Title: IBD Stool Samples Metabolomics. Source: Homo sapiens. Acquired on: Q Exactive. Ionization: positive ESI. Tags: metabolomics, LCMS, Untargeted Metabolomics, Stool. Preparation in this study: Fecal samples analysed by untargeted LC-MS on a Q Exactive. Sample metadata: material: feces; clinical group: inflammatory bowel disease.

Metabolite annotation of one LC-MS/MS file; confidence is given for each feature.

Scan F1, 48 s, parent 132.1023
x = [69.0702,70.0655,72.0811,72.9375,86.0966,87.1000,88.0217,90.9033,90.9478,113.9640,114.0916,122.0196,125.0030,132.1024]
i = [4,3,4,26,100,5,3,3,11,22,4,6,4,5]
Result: Likely formula C6H13NO2 ([M+H]+, ion C6H14NO2+). Estimated probability 0.99.
Peak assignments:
69.0702 = C5H9+ (loss of CH5NO2)
86.0966 = C5H12N+ (loss of CH2O2)
132.1024 = precursor
Structure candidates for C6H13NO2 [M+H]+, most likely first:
Leucine, CC(C)CC(N)C(=O)O: 29%
Isoleucine, CCC(C)C(N)C(=O)O: 12%
Norleucine, CCCCC(N)C(=O)O: 5%
something else: 54%

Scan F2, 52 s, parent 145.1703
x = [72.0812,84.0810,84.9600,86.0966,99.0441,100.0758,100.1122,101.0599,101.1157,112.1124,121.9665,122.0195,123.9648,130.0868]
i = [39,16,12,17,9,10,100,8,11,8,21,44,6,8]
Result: Likely formula C8H20N2 ([M+H]+, ion C8H21N2+). Class: Organonitrogen compounds. Estimated probability 0.91.
Peak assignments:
72.0812 = C4H10N+ (loss of C4H11N)
86.0966 = C5H12N+ (loss of C3H9N)
100.1122 = C6H14N+ (loss of C2H7N)

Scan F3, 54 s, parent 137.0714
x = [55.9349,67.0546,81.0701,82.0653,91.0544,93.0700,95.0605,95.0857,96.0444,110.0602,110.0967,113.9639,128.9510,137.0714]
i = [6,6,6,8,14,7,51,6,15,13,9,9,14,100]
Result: Composition C7H9N2O+; not identified further. Estimated probability 0.91.
Peak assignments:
67.0546 = C5H7+ (loss of C2H2N2O)
81.0701 = C6H9+ (loss of CN2O)
82.0653 = C5H8N+ (loss of C2HNO)
95.0605 = C5H7N2+ (loss of C2H2O)
96.0444 = C5H6NO+ (loss of C2H3N)
110.0602 = C6H8NO+ (loss of HCN)
137.0714 = precursor

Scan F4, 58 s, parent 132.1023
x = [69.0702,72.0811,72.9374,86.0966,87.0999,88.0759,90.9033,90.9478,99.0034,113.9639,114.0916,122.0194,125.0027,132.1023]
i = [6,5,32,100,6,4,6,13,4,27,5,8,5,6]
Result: Likely formula C6H13NO2 ([M+H]+, ion C6H14NO2+). Estimated probability 0.99.
Peak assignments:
69.0702 = C5H9+ (loss of CH5NO2)
72.0811 = C4H10N+ (loss of C2H4O2)
86.0966 = C5H12N+ (loss of CH2O2)
88.0759 = C4H10NO+ (loss of C2H4O)
114.0916 = C6H12NO+ (loss of H2O)
132.1023 = precursor
Structure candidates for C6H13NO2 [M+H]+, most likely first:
Leucine, CC(C)CC(N)C(=O)O: 29%
Isoleucine, CCC(C)C(N)C(=O)O: 12%
Norleucine, CCCCC(N)C(=O)O: 5%
something else: 54%

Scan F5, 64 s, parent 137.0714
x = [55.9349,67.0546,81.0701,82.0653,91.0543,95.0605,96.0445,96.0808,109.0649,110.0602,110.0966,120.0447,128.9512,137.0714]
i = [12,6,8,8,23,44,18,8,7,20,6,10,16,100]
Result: Composition C7H9N2O+; not identified further. Estimated probability 0.91.
Peak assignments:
67.0546 = C5H7+ (loss of C2H2N2O)
81.0701 = C6H9+ (loss of CN2O)
82.0653 = C5H8N+ (loss of C2HNO)
95.0605 = C5H7N2+ (loss of C2H2O)
96.0445 = C5H6NO+ (loss of C2H3N)
110.0602 = C6H8NO+ (loss of HCN)
120.0447 = C7H6NO+ (loss of NH3)
137.0714 = precursor

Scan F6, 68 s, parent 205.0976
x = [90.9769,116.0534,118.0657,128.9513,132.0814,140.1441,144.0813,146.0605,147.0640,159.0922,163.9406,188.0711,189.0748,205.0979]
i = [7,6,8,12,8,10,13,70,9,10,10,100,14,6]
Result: Formula C11H12N2O2, ion [M+H]+. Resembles Tryptophan (NC(Cc1c[nH]c2ccccc12)C(=O)O) but not peak for peak; possibly an isomer. The spectrum does not separate it from O=C(O)CNCc1c[nH]c2ccccc12.
Peak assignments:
118.0657 = C8H8N+ (loss of C3H5NO2)
132.0814 = C9H10N+ (loss of C2H3NO2)
144.0813 = C10H10N+ (loss of CH3NO2)
146.0605 = C9H8NO+ (loss of C2H5NO)
159.0922 = C10H11N2+ (loss of CH2O2)
188.0711 = C11H10NO2+ (loss of NH3)
205.0979 = precursor

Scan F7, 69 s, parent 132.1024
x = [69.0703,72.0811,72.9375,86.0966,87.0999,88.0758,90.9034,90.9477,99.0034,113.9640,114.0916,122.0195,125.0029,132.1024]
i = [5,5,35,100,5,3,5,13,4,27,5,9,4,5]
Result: Likely formula C6H13NO2 ([M+H]+, ion C6H14NO2+). Class: Carboxylic acids and derivatives. Estimated probability 0.99.
Peak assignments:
69.0703 = C5H9+ (loss of CH5NO2)
72.0811 = C4H10N+ (loss of C2H4O2)
86.0966 = C5H12N+ (loss of CH2O2)
114.0916 = C6H12NO+ (loss of H2O)
132.1024 = precursor
Structure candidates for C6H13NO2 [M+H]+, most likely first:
Leucine, CC(C)CC(N)C(=O)O: 29%
Isoleucine, CCC(C)C(N)C(=O)O: 12%
Norleucine, CCCCC(N)C(=O)O: 5%
something else: 54%

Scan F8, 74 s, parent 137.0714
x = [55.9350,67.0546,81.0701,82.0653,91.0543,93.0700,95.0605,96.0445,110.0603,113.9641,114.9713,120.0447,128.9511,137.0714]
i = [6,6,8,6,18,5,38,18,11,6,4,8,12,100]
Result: Composition C7H9N2O+; not identified further. Estimated probability 0.91.
Peak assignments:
67.0546 = C5H7+ (loss of C2H2N2O)
81.0701 = C6H9+ (loss of CN2O)
82.0653 = C5H8N+ (loss of C2HNO)
95.0605 = C5H7N2+ (loss of C2H2O)
96.0445 = C5H6NO+ (loss of C2H3N)
110.0603 = C6H8NO+ (loss of HCN)
120.0447 = C7H6NO+ (loss of NH3)
137.0714 = precursor

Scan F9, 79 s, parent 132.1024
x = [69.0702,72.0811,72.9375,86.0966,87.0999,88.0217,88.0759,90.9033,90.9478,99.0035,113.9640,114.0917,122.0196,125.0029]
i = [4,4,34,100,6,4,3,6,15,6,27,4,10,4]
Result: Likely formula C6H13NO2 ([M+H]+, ion C6H14NO2+). Estimated probability 0.99.
Peak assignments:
69.0702 = C5H9+ (loss of CH5NO2)
86.0966 = C5H12N+ (loss of CH2O2)
Structure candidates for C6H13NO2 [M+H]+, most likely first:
Leucine, CC(C)CC(N)C(=O)O: 29%
Isoleucine, CCC(C)C(N)C(=O)O: 12%
Norleucine, CCCCC(N)C(=O)O: 5%
something else: 54%

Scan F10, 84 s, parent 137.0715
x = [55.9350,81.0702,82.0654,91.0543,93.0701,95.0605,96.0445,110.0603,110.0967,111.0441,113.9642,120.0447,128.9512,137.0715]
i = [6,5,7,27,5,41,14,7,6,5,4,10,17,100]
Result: Composition C7H9N2O+; not identified further. Estimated probability 0.91.
Peak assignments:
81.0702 = C6H9+ (loss of CN2O)
82.0654 = C5H8N+ (loss of C2HNO)
95.0605 = C5H7N2+ (loss of C2H2O)
96.0445 = C5H6NO+ (loss of C2H3N)
110.0603 = C6H8NO+ (loss of HCN)
120.0447 = C7H6NO+ (loss of NH3)
137.0715 = precursor

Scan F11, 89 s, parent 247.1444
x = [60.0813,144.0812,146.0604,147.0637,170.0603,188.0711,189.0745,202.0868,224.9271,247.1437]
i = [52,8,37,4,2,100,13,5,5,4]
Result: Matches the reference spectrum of Hypaphorine. Formula C14H18N2O2, ion [M+H]+, structure C[N+](C)(C)C(Cc1c[nH]c2ccccc12)C(=O)[O-].
Peak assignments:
60.0813 = C3H10N+ protonated trimethylamine
144.0812 = C10H10N+ (loss of C4H9NO2)
146.0604 = C9H8NO+ (loss of C5H11NO)
170.0603 = C11H8NO+ (loss of C3H11NO)
188.0711 = C11H10NO2+ (loss of C3H9N)
247.1437 = precursor

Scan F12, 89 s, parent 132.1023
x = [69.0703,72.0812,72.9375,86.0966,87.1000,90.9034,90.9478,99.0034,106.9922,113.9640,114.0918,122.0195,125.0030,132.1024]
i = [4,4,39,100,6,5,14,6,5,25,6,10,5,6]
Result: Likely formula C6H13NO2 ([M+H]+, ion C6H14NO2+). Class: Carboxylic acids and derivatives. Estimated probability 0.99.
Peak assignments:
69.0703 = C5H9+ (loss of CH5NO2)
86.0966 = C5H12N+ (loss of CH2O2)
114.0918 = C6H12NO+ (loss of H2O)
132.1024 = precursor
Structure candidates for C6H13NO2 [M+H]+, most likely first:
Leucine, CC(C)CC(N)C(=O)O: 29%
Isoleucine, CCC(C)C(N)C(=O)O: 12%
Norleucine, CCCCC(N)C(=O)O: 5%
something else: 54%

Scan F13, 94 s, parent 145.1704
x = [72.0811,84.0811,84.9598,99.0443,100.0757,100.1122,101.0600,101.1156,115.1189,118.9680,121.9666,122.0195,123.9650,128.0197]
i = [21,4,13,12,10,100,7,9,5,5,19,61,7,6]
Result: Likely formula C8H20N2 ([M+H]+, ion C8H21N2+). Estimated probability 0.93.
Peak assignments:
72.0811 = C4H10N+ (loss of C4H11N)
100.1122 = C6H14N+ (loss of C2H7N)

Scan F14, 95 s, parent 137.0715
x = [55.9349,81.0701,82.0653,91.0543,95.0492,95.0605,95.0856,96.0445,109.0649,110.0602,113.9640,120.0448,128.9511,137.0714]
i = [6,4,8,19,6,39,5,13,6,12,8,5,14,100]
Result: Composition C7H9N2O+; not identified further. Estimated probability 0.91.
Peak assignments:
81.0701 = C6H9+ (loss of CN2O)
82.0653 = C5H8N+ (loss of C2HNO)
95.0492 = C6H7O+ (loss of CH2N2)
95.0605 = C5H7N2+ (loss of C2H2O)
96.0445 = C5H6NO+ (loss of C2H3N)
110.0602 = C6H8NO+ (loss of HCN)
120.0448 = C7H6NO+ (loss of NH3)
137.0714 = precursor

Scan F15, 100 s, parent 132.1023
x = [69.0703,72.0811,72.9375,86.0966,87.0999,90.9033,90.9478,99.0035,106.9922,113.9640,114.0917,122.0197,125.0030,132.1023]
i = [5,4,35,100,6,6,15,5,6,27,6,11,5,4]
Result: Likely formula C6H13NO2 ([M+H]+, ion C6H14NO2+). Estimated probability 0.98.
Peak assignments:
69.0703 = C5H9+ (loss of CH5NO2)
86.0966 = C5H12N+ (loss of CH2O2)
114.0917 = C6H12NO+ (loss of H2O)
132.1023 = precursor
Structure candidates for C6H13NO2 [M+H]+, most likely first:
Leucine, CC(C)CC(N)C(=O)O: 29%
Isoleucine, CCC(C)C(N)C(=O)O: 12%
Norleucine, CCCCC(N)C(=O)O: 5%
something else: 54%

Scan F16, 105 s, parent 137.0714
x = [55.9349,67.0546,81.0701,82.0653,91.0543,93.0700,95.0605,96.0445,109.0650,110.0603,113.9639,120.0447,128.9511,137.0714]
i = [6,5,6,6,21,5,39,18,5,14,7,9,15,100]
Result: Composition C7H9N2O+; not identified further. Estimated probability 0.91.
Peak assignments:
67.0546 = C5H7+ (loss of C2H2N2O)
81.0701 = C6H9+ (loss of CN2O)
82.0653 = C5H8N+ (loss of C2HNO)
95.0605 = C5H7N2+ (loss of C2H2O)
96.0445 = C5H6NO+ (loss of C2H3N)
110.0603 = C6H8NO+ (loss of HCN)
120.0447 = C7H6NO+ (loss of NH3)
137.0714 = precursor

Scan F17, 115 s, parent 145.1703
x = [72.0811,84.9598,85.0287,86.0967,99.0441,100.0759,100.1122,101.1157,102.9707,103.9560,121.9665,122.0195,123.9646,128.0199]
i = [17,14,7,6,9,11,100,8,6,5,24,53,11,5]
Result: Likely formula C8H20N2 ([M+H]+, ion C8H21N2+). Estimated probability 0.93.
Peak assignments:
72.0811 = C4H10N+ (loss of C4H11N)
86.0967 = C5H12N+ (loss of C3H9N)
100.1122 = C6H14N+ (loss of C2H7N)

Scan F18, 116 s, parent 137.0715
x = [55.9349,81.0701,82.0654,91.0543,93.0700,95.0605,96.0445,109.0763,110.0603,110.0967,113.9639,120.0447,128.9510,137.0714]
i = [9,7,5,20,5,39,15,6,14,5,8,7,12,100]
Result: Composition C7H9N2O+; not identified further. Estimated probability 0.91.
Peak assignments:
81.0701 = C6H9+ (loss of CN2O)
82.0654 = C5H8N+ (loss of C2HNO)
95.0605 = C5H7N2+ (loss of C2H2O)
96.0445 = C5H6NO+ (loss of C2H3N)
109.0763 = C6H9N2+ (loss of CO)
110.0603 = C6H8NO+ (loss of HCN)
120.0447 = C7H6NO+ (loss of NH3)
137.0714 = precursor

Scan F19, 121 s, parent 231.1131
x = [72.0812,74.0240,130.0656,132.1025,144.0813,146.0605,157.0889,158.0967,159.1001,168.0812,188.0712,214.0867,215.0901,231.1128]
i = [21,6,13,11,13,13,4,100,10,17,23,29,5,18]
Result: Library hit: Tetrahydroharman-3-carboxylic acid; C13H14N2O2; [M+H]+; CC1NC(C(=O)O)Cc2c1[nH]c1ccccc21.
Peak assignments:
74.0240 = C2H4NO2+ (loss of C11H11N)
130.0656 = C9H8N+ indolylmethyl (quinolinium)
144.0813 = C10H10N+ (loss of C3H5NO2)
146.0605 = C9H8NO+ (loss of C4H7NO)
158.0967 = C11H12N+ (loss of C2H3NO2)
168.0812 = C12H10N+ (loss of CH5NO2)
188.0712 = C11H10NO2+ (loss of C2H5N)
214.0867 = C13H12NO2+ (loss of NH3)
231.1128 = precursor

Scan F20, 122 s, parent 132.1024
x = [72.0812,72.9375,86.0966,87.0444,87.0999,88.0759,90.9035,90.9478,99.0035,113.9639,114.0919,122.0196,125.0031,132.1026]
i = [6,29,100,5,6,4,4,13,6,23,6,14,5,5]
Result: Likely formula C6H13NO2 ([M+H]+, ion C6H14NO2+). Class: Carboxylic acids and derivatives. Estimated probability 0.98.
Peak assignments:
72.0812 = C4H10N+ (loss of C2H4O2)
86.0966 = C5H12N+ (loss of CH2O2)
87.0444 = C4H7O2+ (loss of C2H7N)
114.0919 = C6H12NO+ (loss of H2O)
132.1026 = precursor
Structure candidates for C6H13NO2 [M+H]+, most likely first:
Leucine, CC(C)CC(N)C(=O)O: 29%
Isoleucine, CCC(C)C(N)C(=O)O: 12%
Norleucine, CCCCC(N)C(=O)O: 5%
something else: 54%

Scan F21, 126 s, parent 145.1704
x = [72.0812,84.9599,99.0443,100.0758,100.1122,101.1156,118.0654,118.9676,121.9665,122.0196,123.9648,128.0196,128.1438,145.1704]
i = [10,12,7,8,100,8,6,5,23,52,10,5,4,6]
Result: Likely formula C8H20N2 ([M+H]+, ion C8H21N2+). Estimated probability 0.93.
Peak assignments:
72.0812 = C4H10N+ (loss of C4H11N)
100.1122 = C6H14N+ (loss of C2H7N)
128.1438 = C8H18N+ (loss of NH3)
145.1704 = precursor

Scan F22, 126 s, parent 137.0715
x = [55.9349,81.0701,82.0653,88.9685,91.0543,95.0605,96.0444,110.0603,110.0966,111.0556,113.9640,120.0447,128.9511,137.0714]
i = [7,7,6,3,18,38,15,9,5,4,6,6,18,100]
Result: Composition C7H9N2O+; not identified further. Estimated probability 0.91.
Peak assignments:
81.0701 = C6H9+ (loss of CN2O)
82.0653 = C5H8N+ (loss of C2HNO)
95.0605 = C5H7N2+ (loss of C2H2O)
96.0444 = C5H6NO+ (loss of C2H3N)
110.0603 = C6H8NO+ (loss of HCN)
111.0556 = C5H7N2O+ (loss of C2H2)
120.0447 = C7H6NO+ (loss of NH3)
137.0714 = precursor

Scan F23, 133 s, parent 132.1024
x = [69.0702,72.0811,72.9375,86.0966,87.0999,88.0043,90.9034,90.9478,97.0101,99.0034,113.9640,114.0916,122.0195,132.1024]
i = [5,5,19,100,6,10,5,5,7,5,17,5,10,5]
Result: Likely formula C6H13NO2 ([M+H]+, ion C6H14NO2+). Estimated probability 0.97.
Peak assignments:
69.0702 = C5H9+ (loss of CH5NO2)
72.0811 = C4H10N+ (loss of C2H4O2)
86.0966 = C5H12N+ (loss of CH2O2)
114.0916 = C6H12NO+ (loss of H2O)
132.1024 = precursor
Structure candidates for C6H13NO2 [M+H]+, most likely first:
Leucine, CC(C)CC(N)C(=O)O: 28%
Isoleucine, CCC(C)C(N)C(=O)O: 12%
Norleucine, CCCCC(N)C(=O)O: 5%
something else: 55%

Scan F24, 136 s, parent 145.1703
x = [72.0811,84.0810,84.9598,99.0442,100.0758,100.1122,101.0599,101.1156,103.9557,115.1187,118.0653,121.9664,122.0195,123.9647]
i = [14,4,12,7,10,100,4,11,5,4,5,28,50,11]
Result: Likely formula C8H20N2 ([M+H]+, ion C8H21N2+). Estimated probability 0.93.
Peak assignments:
72.0811 = C4H10N+ (loss of C4H11N)
100.1122 = C6H14N+ (loss of C2H7N)

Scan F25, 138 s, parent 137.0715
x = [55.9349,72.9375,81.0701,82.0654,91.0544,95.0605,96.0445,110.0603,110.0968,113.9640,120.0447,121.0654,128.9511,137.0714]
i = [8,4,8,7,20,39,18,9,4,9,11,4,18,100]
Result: Composition C7H9N2O+; not identified further. Estimated probability 0.91.
Peak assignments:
81.0701 = C6H9+ (loss of CN2O)
82.0654 = C5H8N+ (loss of C2HNO)
95.0605 = C5H7N2+ (loss of C2H2O)
96.0445 = C5H6NO+ (loss of C2H3N)
110.0603 = C6H8NO+ (loss of HCN)
120.0447 = C7H6NO+ (loss of NH3)
137.0714 = precursor

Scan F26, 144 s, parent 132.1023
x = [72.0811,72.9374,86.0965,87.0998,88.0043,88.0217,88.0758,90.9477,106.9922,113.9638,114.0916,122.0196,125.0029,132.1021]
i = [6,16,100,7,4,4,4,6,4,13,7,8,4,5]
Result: Likely formula C6H13NO2 ([M+H]+, ion C6H14NO2+). Estimated probability 0.98.
Peak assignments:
72.0811 = C4H10N+ (loss of C2H4O2)
86.0965 = C5H12N+ (loss of CH2O2)
114.0916 = C6H12NO+ (loss of H2O)
132.1021 = precursor
Structure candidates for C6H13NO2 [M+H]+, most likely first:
Leucine, CC(C)CC(N)C(=O)O: 29%
Isoleucine, CCC(C)C(N)C(=O)O: 12%
Norleucine, CCCCC(N)C(=O)O: 5%
something else: 54%

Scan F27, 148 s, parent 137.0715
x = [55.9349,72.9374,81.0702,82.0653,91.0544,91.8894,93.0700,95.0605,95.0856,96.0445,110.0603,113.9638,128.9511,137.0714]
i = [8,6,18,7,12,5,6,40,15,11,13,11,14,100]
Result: Composition C7H9N2O+; not identified further. Estimated probability 0.91.
Peak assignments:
81.0702 = C6H9+ (loss of CN2O)
82.0653 = C5H8N+ (loss of C2HNO)
95.0605 = C5H7N2+ (loss of C2H2O)
96.0445 = C5H6NO+ (loss of C2H3N)
110.0603 = C6H8NO+ (loss of HCN)
137.0714 = precursor

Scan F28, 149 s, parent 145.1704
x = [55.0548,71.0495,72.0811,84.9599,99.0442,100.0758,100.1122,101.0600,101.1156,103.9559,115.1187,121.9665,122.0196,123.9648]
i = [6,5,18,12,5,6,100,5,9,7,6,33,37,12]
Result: Likely formula C8H20N2 ([M+H]+, ion C8H21N2+). Estimated probability 0.91.
Peak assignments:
55.0548 = C4H7+ (loss of C4H14N2)
72.0811 = C4H10N+ (loss of C4H11N)
100.1122 = C6H14N+ (loss of C2H7N)
Structure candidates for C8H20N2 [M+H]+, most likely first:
N,N'-diethylbutane-1,4-diamine, CCNCCCCNCC: 32%
something else: 68%

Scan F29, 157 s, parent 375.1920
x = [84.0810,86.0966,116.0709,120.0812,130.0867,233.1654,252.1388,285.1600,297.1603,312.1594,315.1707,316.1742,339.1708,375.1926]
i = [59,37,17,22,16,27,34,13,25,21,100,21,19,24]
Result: Likely formula C20H26N2O5 ([M+H]+, ion C20H27N2O5+). Estimated probability 0.92.
Peak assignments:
84.0810 = C5H10N+
86.0966 = C5H12N+
116.0709 = C5H10NO2+
120.0812 = C8H10N+
130.0867 = C6H12NO2+
233.1654 = C14H21N2O+ (loss of C6H6O4)
252.1388 = C17H18NO+ (loss of C3H9NO4)
285.1600 = C17H21N2O2+ (loss of C3H6O3)
297.1603 = C18H21N2O2+ (loss of C2H6O3)
312.1594 = C19H22NO3+ (loss of CH5NO2)
315.1707 = C18H23N2O3+ (loss of C2H4O2)
339.1708 = C20H23N2O3+ (loss of 2 H2O)
375.1926 = precursor

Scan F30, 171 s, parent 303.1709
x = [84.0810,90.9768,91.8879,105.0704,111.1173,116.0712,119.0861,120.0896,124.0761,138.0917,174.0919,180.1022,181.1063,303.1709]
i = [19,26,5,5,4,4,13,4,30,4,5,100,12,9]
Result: Tentative composition C17H23N2O3+. Estimated probability 0.50.
Peak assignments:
84.0810 = C5H10N+
105.0704 = C8H9+ (loss of C9H14N2O3)
116.0712 = C5H10NO2+ (loss of C12H13NO)
119.0861 = C9H11+ (loss of C8H12N2O3)
124.0761 = C7H10NO+ (loss of C10H13NO2)
174.0919 = C11H12NO+ (loss of C6H11NO2)
180.1022 = C10H14NO2+ (loss of C7H9NO)
303.1709 = precursor

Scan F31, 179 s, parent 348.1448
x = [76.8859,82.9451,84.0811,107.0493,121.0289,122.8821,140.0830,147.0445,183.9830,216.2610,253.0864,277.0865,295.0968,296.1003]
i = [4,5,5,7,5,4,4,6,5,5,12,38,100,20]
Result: Composition C18H22NO6+; not identified further. Estimated probability 0.99.
Peak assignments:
107.0493 = C7H7O+
121.0289 = C7H5O2+
147.0445 = C9H7O2+
253.0864 = C16H13O3+ (loss of C2H9NO3)
277.0865 = C18H13O3+ (loss of H9NO3)
295.0968 = C18H15O4+ (loss of 2 H2O + NH3)

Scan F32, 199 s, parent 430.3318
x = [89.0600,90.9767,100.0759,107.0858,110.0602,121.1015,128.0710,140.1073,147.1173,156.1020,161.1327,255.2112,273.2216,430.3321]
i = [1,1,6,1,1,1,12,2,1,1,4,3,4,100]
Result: Tentative composition C27H44NO3+. Estimated probability 0.71.
Peak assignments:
100.0759 = C5H10NO+
107.0858 = C8H11+
110.0602 = C6H8NO+
121.1015 = C9H13+
128.0710 = C6H10NO2+
140.1073 = C8H14NO+
147.1173 = C11H15+
156.1020 = C8H14NO2+
161.1327 = C12H17+
255.2112 = C19H27+ (loss of C8H17NO3)
273.2216 = C19H29O+ (loss of C8H15NO2)
430.3321 = precursor

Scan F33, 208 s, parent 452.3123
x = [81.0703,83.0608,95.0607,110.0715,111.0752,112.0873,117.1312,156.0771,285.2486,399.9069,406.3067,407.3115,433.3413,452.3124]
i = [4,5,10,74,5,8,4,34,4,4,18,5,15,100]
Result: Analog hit: FA 18:2 amide of histidine | [M+H]+ | delta +34.0055 | +H2O2. (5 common, 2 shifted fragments) Ion C24H42N3O5+, neutral C24H41N3O5. Reads as two hydroxyls across a double bond. The formula is firmer than the structure.
Peak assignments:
81.0703 = C6H9+
83.0608 = C4H7N2+
95.0607 = C5H7N2+
110.0715 = C5H8N3+
112.0873 = C5H10N3+
156.0771 = C6H10N3O2+
406.3067 = C23H40N3O3+ (loss of CH2O2)
452.3124 = precursor
